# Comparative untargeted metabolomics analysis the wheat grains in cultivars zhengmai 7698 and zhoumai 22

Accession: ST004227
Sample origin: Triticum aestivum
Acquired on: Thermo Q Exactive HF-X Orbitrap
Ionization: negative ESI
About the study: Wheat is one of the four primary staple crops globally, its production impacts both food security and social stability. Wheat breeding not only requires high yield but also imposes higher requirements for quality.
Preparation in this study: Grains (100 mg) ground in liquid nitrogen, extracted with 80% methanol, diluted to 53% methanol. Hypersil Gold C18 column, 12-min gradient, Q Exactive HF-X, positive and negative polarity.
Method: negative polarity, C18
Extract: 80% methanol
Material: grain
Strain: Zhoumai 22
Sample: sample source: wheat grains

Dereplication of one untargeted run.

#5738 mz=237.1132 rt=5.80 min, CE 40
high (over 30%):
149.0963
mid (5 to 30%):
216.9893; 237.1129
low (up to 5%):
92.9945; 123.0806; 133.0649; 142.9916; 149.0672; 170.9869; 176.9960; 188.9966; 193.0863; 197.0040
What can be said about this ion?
Likely formula C13H18O4 ([M-H]-, ion C13H17O4-).
Candidates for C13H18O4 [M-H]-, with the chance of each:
C=CC=CC1(C)CC(C(=O)CC(C)O)C(=O)O1: 0.12
not listed: 0.88
Annotated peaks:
237.1129 precursor
149.0963 C10H13O- (loss of C3H4O3)

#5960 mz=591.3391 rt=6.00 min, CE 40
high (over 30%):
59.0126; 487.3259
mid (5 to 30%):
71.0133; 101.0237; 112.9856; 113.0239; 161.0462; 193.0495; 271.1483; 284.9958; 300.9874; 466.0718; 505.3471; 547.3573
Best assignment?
Composition C29H51O12-; not identified further. Another ion of the same compound would help confirm this.
Annotated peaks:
487.3259 C26H47O8- (loss of C3H4O4)
271.1483 C21H19-
193.0495 C10H9O4-
113.0239 C5H5O3-
101.0237 C4H5O3-
71.0133 C3H3O2-
59.0126 C2H3O2-

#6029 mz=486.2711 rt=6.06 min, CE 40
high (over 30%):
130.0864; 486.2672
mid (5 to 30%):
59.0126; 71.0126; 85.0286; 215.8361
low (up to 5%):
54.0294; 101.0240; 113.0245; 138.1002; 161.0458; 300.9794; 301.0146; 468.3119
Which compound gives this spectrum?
Likely formula C24H41NO9 ([M-H]-, ion C24H40NO9-).
Annotated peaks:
486.2672 precursor
130.0864 C6H12NO2-
113.0245 C5H5O3-
101.0240 C4H5O3-
85.0286 C4H5O2-
71.0126 C3H3O2-
59.0126 C2H3O2-

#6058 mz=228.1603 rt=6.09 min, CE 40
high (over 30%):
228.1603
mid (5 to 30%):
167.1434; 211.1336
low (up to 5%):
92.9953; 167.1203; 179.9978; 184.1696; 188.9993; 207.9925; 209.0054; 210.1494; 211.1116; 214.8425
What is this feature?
Likely formula C12H23NO3 ([M-H]-, ion C12H22NO3-). Class: Fatty Acyls.
Candidates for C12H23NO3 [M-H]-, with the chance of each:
12-amino-12-oxododecanoic acid, NC(=O)CCCCCCCCCCC(=O)O (in silico): 0.12
not listed: 0.88
Annotated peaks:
228.1603 precursor
211.1336 C12H19O3- (loss of NH3)
210.1494 C12H20NO2- (loss of H2O)
184.1696 C11H22NO- (loss of CO2)
167.1434 C11H19O- (loss of CH3NO2)

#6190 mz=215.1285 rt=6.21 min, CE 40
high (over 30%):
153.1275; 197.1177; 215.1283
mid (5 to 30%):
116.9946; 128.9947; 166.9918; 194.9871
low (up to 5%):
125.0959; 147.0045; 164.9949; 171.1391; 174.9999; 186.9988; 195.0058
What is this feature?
Likely formula C11H20O4 ([M-H]-, ion C11H19O4-). Class: Fatty Acyls.
Candidates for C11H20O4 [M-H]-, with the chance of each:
Undecanedioic acid, O=C(O)CCCCCCCCCC(=O)O: 0.29
not listed: 0.71
Annotated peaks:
215.1283 precursor
197.1177 C11H17O3- (loss of H2O)
153.1275 C10H17O- (loss of CH2O3)

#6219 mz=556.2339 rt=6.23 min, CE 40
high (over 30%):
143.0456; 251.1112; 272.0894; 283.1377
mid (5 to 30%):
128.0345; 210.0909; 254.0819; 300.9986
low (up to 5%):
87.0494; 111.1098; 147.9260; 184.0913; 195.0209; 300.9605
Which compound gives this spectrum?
Composition C25H38N3O9S-; not identified further. Class: Carboxylic acids and derivatives.
Annotated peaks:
283.1377 C11H23O8-
272.0894 C12H16O7-•
251.1112 C10H19O7-
143.0456 C5H7N2O3-
128.0345 C5H6NO3-

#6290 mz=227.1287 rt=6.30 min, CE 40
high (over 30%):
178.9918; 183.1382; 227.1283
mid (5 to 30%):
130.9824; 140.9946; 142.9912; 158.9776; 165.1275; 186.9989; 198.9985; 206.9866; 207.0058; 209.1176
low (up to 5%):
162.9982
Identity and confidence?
Likely formula C12H20O4 ([M-H]-, ion C12H19O4-).
Annotated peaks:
227.1283 precursor
209.1176 C12H17O3- (loss of H2O)
183.1382 C11H19O2- (loss of CO2)
165.1275 C11H17O- (loss of CH2O3)

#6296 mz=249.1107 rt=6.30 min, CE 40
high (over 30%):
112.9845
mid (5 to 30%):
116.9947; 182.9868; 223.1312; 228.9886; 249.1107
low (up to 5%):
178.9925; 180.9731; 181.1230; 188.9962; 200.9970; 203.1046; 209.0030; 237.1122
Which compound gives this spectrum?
Likely formula C12H20O4 ([M+Na-2H]-, ion C12H18NaO4-). Another ion of the same compound would help confirm this.
Annotated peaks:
249.1107 precursor
112.9845 C2H2NaO4- (loss of C10H16)

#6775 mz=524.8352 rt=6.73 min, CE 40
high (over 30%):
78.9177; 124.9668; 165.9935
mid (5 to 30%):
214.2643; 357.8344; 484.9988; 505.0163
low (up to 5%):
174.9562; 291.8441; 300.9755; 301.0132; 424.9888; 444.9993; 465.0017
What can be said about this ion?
C13H6Br2F6N2O2S, seen as [M-H]-. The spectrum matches Thifluzamide, Cc1nc(C(F)(F)F)c(C(=O)Nc2c(Br)cc(OC(F)(F)F)cc2Br)s1 (MSI level 2).
Annotated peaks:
174.9562 C6H5BrF-
165.9935 C5H3F3NS- (*c1sc(C)nc1C(F)(F)F)
124.9668 C3F3S-
78.9177 Br- bromide

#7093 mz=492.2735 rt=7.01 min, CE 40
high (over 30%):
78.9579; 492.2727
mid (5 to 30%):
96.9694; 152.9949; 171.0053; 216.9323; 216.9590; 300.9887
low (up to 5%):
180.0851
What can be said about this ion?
Likely formula C23H44NO8P ([M-H]-, ion C23H43NO8P-).
Annotated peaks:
492.2727 precursor
171.0053 C3H8O6P-
152.9949 C3H6O5P-
96.9694 H2O4P-
78.9579 O3P-

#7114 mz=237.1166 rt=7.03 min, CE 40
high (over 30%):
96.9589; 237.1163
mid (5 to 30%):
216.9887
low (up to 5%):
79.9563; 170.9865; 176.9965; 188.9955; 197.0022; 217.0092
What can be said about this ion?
Likely formula C10H22O4S ([M-H]-, ion C10H21O4S-). Class: Organic sulfuric acids and derivatives.
Candidates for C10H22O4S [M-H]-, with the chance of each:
decyl hydrogen sulfate, CCCCCCCCCCOS(=O)(=O)O: 0.24
decan-2-yl hydrogen sulfate, CCCCCCCCC(C)OS(=O)(=O)O: 0.03
not listed: 0.73
Annotated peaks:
237.1163 precursor
96.9589 HO4S- (loss of C10H20)

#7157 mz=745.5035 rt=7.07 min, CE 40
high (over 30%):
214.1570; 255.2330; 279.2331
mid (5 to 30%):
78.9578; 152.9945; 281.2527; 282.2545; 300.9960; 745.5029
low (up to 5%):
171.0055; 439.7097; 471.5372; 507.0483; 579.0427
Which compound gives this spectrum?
Head-group and chain ions give phosphatidylglycerol (or its isomer BMP): PG 16:0_18:2, C40H75O10P, [M-H]-.
Annotated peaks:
745.5029 precursor
171.0055 C3H8O6P-
152.9945 C3H6O5P-
78.9578 O3P-

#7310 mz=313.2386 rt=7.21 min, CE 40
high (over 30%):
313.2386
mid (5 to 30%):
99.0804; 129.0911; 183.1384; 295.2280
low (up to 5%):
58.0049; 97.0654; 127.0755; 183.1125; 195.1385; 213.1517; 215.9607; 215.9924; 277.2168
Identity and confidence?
FA 18:1;O2, C18H34O4, [M-H]- (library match). Only the carbons, unsaturation and extra oxygens of the chain are known.
Annotated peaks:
313.2386 precursor
195.1385 C12H19O2- (loss of C6H14O2)
183.1384 C11H19O2- (loss of C7H14O2)
129.0911 C7H13O2- (loss of C11H20O2)
127.0755 C7H11O2- (loss of C11H22O2)
99.0804 C6H11O-

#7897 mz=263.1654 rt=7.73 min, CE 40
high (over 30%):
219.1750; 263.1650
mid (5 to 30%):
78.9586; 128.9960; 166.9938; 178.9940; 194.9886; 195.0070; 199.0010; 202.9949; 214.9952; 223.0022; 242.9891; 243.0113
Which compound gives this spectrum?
Composition C16H23O3-; not identified further.
Annotated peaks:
263.1650 precursor
219.1750 C15H23O- (loss of CO2)

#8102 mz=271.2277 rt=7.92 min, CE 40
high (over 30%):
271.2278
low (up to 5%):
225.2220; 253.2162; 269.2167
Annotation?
Composition C16H31O3-; not identified further.
Annotated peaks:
271.2278 precursor
253.2162 C16H29O2- (loss of H2O)
225.2220 C15H29O- (loss of CH2O2)

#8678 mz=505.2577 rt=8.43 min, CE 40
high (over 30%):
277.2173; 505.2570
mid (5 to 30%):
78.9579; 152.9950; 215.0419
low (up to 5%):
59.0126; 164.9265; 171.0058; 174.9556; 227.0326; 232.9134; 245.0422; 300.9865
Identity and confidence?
Fragments are those of a lysophosphatidylglycerol. Mass fits LPG 18:3, C24H43O9P, as [M-H]-.
Annotated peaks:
505.2570 precursor
152.9950 C3H6O5P-
78.9579 O3P-

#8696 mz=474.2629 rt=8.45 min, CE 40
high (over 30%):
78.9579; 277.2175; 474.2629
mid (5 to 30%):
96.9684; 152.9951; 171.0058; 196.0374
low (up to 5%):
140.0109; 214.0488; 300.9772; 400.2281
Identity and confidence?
[M-H]- of LPE 18:3, C23H42NO7P (rule-based lipid annotation).
Annotated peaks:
474.2629 precursor
196.0374 C5H11NO5P-
171.0058 C3H8O6P-
152.9951 C3H6O5P-
140.0109 C2H7NO4P-
96.9684 H2O4P-
78.9579 O3P-

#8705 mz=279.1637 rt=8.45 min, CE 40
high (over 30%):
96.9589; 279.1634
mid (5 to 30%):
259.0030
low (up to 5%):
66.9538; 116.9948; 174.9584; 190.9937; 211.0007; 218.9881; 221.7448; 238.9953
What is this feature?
Likely formula C13H28O4S ([M-H]-, ion C13H27O4S-).
Candidates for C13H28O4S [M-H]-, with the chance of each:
tridecyl hydrogen sulfate, CCCCCCCCCCCCCOS(=O)(=O)O: 0.19
2-methyldodecyl hydrogen sulfate, CCCCCCCCCCC(C)COS(=O)(=O)O: 0.03
not listed: 0.78
Annotated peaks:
279.1634 precursor
96.9589 HO4S- (loss of C13H26)

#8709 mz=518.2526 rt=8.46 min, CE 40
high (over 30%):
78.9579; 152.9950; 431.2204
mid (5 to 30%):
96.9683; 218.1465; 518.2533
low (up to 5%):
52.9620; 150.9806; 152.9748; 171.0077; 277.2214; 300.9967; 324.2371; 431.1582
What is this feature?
[M-H]- of LPS 18:3, C24H42NO9P.
Annotated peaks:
518.2533 precursor
152.9950 C3H6O5P-
96.9683 H2O4P-
78.9579 O3P-

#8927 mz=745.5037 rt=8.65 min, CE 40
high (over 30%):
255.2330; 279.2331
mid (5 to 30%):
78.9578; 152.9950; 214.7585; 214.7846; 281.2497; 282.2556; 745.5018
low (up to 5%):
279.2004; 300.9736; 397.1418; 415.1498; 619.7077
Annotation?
PG 16:0_18:2, C40H75O10P, [M-H]-; phosphatidylglycerol (or its isomer BMP) by its class-specific fragments.
Annotated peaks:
745.5018 precursor
152.9950 C3H6O5P-
78.9578 O3P-

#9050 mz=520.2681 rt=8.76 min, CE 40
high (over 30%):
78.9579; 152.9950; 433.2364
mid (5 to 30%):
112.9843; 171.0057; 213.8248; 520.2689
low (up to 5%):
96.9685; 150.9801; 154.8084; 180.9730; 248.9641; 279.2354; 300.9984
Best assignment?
Likely formula C24H44NO9P ([M-H]-, ion C24H43NO9P-). Class: Glycerophospholipids.
Annotated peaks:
520.2689 precursor
171.0057 C3H8O6P-
152.9950 C3H6O5P-
96.9685 H2O4P-
78.9579 O3P-

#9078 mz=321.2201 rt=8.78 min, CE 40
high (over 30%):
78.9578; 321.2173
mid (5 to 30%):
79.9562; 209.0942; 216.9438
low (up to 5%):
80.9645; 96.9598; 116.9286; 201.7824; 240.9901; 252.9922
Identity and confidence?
Likely formula C16H35O4P ([M-H]-, ion C16H34O4P-).
Candidates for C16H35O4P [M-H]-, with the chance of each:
Bis(2-ethylhexyl) phosphate, CCCCC(CC)COP(=O)(O)OCC(CC)CCCC: 0.29
dioctyl hydrogen phosphate, CCCCCCCCOP(=O)(O)OCCCCCCCC: 0.10
bis(6-methylheptyl) hydrogen phosphate, CC(C)CCCCCOP(=O)(O)OCCCCCC(C)C: 0.06
dioctan-4-yl hydrogen phosphate, CCCCC(CCC)OP(=O)(O)OC(CCC)CCCC: 0.05
bis(3-ethylhexyl) hydrogen phosphate, CCCC(CC)CCOP(=O)(O)OCCC(CC)CCC: 0.03
not listed: 0.47
Annotated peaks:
321.2173 precursor
209.0942 C8H18O4P- (loss of C8H16)
78.9578 O3P-

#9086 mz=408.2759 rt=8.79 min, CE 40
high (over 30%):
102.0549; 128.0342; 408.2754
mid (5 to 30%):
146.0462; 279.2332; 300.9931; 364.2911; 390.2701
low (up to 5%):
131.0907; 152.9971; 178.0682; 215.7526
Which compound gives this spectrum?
Composition C23H38NO5-; not identified further. Class: Carboxylic acids and derivatives.
Annotated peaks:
408.2754 precursor
128.0342 C5H6NO3-
102.0549 C4H8NO2-

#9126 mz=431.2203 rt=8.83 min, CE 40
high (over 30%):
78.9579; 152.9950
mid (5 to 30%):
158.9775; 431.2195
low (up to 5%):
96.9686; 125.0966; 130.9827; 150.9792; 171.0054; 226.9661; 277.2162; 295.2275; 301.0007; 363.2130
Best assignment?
[M-H]- of LPA 18:3, C21H37O7P.
Annotated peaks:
431.2195 precursor
152.9950 C3H6O5P-
96.9686 H2O4P-
78.9579 O3P-

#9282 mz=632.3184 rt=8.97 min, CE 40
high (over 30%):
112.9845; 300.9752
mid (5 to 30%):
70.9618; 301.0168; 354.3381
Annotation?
Composition C28H52NNaO11P-; not identified further. Another ion of the same compound would help confirm this.
Annotated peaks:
112.9845 C2H2NaO4-

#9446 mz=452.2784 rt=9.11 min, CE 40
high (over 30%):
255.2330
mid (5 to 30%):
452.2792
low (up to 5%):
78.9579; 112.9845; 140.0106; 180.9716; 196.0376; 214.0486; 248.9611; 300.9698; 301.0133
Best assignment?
Level 3: LPE 16:0 | C21H44NO7P | [M-H]-.

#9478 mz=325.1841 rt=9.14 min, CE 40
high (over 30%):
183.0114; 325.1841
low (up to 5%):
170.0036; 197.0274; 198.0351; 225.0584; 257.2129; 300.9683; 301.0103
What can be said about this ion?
Likely formula C18H30O3S ([M-H]-, ion C18H29O3S-). Class: Benzene and substituted derivatives.
Candidates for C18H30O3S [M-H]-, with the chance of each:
4-dodecan-3-ylbenzenesulfonic acid, CCCCCCCCCC(CC)c1ccc(S(=O)(=O)O)cc1: 0.17
4-dodecan-6-ylbenzenesulfonic acid, CCCCCCC(CCCCC)c1ccc(S(=O)(=O)O)cc1: 0.12
4-dodecan-2-ylbenzenesulfonic acid, CCCCCCCCCCC(C)c1ccc(S(=O)(=O)O)cc1: 0.06
Dodecylbenzenesulfonic acid, CCCCCCCCCCCCc1ccc(S(=O)(=O)O)cc1: 0.05
not listed: 0.60
Annotated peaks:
325.1841 precursor
183.0114 C8H7O3S- (loss of C10H22)

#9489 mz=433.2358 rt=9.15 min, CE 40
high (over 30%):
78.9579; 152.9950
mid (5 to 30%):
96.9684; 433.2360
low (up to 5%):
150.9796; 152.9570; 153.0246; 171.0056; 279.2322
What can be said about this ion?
Likely formula C21H39O7P ([M-H]-, ion C21H38O7P-).
Annotated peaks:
433.2360 precursor
171.0056 C3H8O6P-
152.9950 C3H6O5P-
96.9684 H2O4P-
78.9579 O3P-

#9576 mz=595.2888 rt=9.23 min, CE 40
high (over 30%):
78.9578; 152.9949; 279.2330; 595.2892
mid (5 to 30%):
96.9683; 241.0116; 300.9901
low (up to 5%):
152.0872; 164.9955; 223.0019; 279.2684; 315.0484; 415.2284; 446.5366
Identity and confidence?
Level 3: LPI 18:2 | C27H49O12P | [M-H]-.
Annotated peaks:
595.2892 precursor
315.0484 C16H11O7-
152.9949 C3H6O5P-
96.9683 H2O4P-
78.9578 O3P-

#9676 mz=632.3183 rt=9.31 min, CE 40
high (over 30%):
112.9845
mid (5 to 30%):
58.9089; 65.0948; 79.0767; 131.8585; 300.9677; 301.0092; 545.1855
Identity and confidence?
Composition C28H52NNaO11P-; not identified further. Another ion of the same compound would help confirm this.
Annotated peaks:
112.9845 C2H2NaO4-
